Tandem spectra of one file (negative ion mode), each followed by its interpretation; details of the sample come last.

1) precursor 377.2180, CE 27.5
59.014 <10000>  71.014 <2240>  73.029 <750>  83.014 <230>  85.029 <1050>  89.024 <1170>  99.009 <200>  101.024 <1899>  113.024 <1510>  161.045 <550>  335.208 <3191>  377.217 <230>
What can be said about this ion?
Composition C18H33O8-; not identified further. Confidence 1.00.
Peak assignments: 377.217: precursor | 335.208: C16H31O7- (C2H2O lost) | 161.045: C6H9O5- | 113.024: C5H5O3- | 101.024: C4H5O3- | 89.024: C3H5O3- | 85.029: C4H5O2- | 73.029: C3H5O2- | 71.014: C3H3O2- | 59.014: C2H3O2-

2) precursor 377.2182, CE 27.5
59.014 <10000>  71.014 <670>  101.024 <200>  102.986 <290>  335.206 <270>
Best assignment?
Composition C18H33O8-; not identified further. Confidence 1.00.
Peak assignments: 71.014: C3H3O2- | 59.014: C2H3O2-

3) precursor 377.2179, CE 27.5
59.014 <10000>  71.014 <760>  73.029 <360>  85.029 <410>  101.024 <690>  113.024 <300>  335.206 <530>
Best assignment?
Composition C18H33O8-; not identified further. Class: Fatty Acyls. Confidence 1.00.
Peak assignments: 101.024: C4H5O3- | 85.029: C4H5O2- | 71.014: C3H3O2- | 59.014: C2H3O2-

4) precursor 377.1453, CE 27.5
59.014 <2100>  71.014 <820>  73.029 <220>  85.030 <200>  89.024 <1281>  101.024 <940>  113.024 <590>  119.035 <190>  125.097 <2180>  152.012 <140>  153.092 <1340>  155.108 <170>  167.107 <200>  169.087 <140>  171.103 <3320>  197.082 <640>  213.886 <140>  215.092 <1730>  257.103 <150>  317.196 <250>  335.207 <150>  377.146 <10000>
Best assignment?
Likely formula C16H26O10 ([M-H]-, ion C16H25O10-). Confidence 0.99.
Peak assignments: 377.146: precursor | 257.103: C12H17O6- | 215.092: C10H15O5- | 197.082: C10H13O4- | 171.103: C9H15O3- | 169.087: C9H13O3- | 167.107: C10H15O2- | 155.108: C9H15O2- | 153.092: C9H13O2- | 125.097: C8H13O- | 119.035: C4H7O4- | 113.024: C5H5O3- | 101.024: C4H5O3- | 89.024: C3H5O3- | 85.030: C4H5O2- | 73.029: C3H5O2- | 71.014: C3H3O2- | 59.014: C2H3O2-

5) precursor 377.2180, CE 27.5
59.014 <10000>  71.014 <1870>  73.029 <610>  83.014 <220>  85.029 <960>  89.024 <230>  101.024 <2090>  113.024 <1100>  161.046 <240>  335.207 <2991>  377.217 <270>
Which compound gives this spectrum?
Composition C18H33O8-; not identified further. Class: Fatty Acyls. Confidence 1.00.
Peak assignments: 377.217: precursor | 335.207: C16H31O7- (C2H2O lost) | 113.024: C5H5O3- | 101.024: C4H5O3- | 85.029: C4H5O2- | 73.029: C3H5O2- | 71.014: C3H3O2- | 59.014: C2H3O2-

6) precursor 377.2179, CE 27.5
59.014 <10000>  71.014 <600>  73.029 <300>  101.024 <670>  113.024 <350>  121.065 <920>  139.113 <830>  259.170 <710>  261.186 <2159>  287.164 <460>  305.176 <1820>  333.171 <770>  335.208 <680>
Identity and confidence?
Likely formula C18H34O8 ([M-H]-, ion C18H33O8-). Class: Fatty Acyls. Confidence 0.92.
Peak assignments: 335.208: C16H31O7- (C2H2O lost) | 305.176: C18H25O4- (H8O4 lost) | 261.186: C17H25O2- | 259.170: C17H23O2- | 139.113: C9H15O- | 121.065: C8H9O- | 101.024: C4H5O3- | 71.014: C3H3O2- | 59.014: C2H3O2-

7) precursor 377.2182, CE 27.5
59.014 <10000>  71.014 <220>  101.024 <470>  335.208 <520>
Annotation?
Composition C18H33O8-; not identified further. Class: Fatty Acyls. Confidence 1.00.
Peak assignments: 335.208: C16H31O7- (C2H2O lost) | 101.024: C4H5O3- | 59.014: C2H3O2-

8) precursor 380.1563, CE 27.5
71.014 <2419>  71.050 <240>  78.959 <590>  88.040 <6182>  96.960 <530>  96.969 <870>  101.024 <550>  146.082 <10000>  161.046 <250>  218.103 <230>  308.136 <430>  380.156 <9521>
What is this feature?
Composition C15H26NO10-; not identified further. Confidence 1.00.
Peak assignments: 380.156: precursor | 308.136: C12H22NO8- (C3H4O2 lost) | 146.082: C6H12NO3- | 101.024: C4H5O3- | 88.040: C3H6NO2- | 71.014: C3H3O2-

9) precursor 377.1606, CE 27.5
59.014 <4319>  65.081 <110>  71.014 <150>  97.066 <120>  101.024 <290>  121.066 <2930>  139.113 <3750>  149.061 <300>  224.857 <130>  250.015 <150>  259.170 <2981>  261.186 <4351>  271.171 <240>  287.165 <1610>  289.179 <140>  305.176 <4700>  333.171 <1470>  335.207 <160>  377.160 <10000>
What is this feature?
Likely formula C20H26O7 ([M-H]-, ion C20H25O7-). Confidence 0.99.
Peak assignments: 377.160: precursor | 333.171: C19H25O5- (CO2 lost) | 305.176: C18H25O4- (C2O3 lost) | 287.165: C18H23O3- (C2H2O4 lost) | 271.171: C18H23O2- | 261.186: C17H25O2- | 259.170: C17H23O2- | 149.061: C9H9O2- | 139.113: C9H15O- | 121.066: C8H9O- | 101.024: C4H5O3- | 59.014: C2H3O2-

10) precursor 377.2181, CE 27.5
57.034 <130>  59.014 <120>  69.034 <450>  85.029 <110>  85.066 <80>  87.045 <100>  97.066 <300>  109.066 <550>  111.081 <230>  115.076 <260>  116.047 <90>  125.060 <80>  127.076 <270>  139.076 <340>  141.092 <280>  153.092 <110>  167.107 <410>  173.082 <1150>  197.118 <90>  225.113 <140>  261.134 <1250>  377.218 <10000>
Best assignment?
Likely formula C18H34O8 ([M-H]-, ion C18H33O8-). Confidence 0.99.
Peak assignments: 377.218: precursor | 261.134: C12H21O6- | 197.118: C11H17O3- | 173.082: C8H13O4- | 153.092: C9H13O2- | 141.092: C8H13O2- | 139.076: C8H11O2- | 127.076: C7H11O2- | 125.060: C7H9O2- | 115.076: C6H11O2- | 111.081: C7H11O- | 109.066: C7H9O- | 97.066: C6H9O- | 87.045: C4H7O2- | 85.066: C5H9O- | 85.029: C4H5O2- | 69.034: C4H5O- | 59.014: C2H3O2- | 57.034: C3H5O-

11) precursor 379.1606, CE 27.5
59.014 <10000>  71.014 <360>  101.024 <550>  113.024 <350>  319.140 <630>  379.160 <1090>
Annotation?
Composition C16H27O10-; not identified further. Confidence 1.00.
Peak assignments: 379.160: precursor | 319.140: C14H23O8- (C2H4O2 lost) | 101.024: C4H5O3- | 59.014: C2H3O2-

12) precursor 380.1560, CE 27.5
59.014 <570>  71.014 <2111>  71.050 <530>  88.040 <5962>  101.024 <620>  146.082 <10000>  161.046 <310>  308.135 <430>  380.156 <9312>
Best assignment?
Composition C15H26NO10-; not identified further. Confidence 1.00.
Peak assignments: 380.156: precursor | 308.135: C12H22NO8- (C3H4O2 lost) | 146.082: C6H12NO3- | 101.024: C4H5O3- | 88.040: C3H6NO2- | 71.050: C4H7O- | 71.014: C3H3O2- | 59.014: C2H3O2-

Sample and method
Source given for the study: Selaginella moellendorffii
Instrument: Q Exactive
Project: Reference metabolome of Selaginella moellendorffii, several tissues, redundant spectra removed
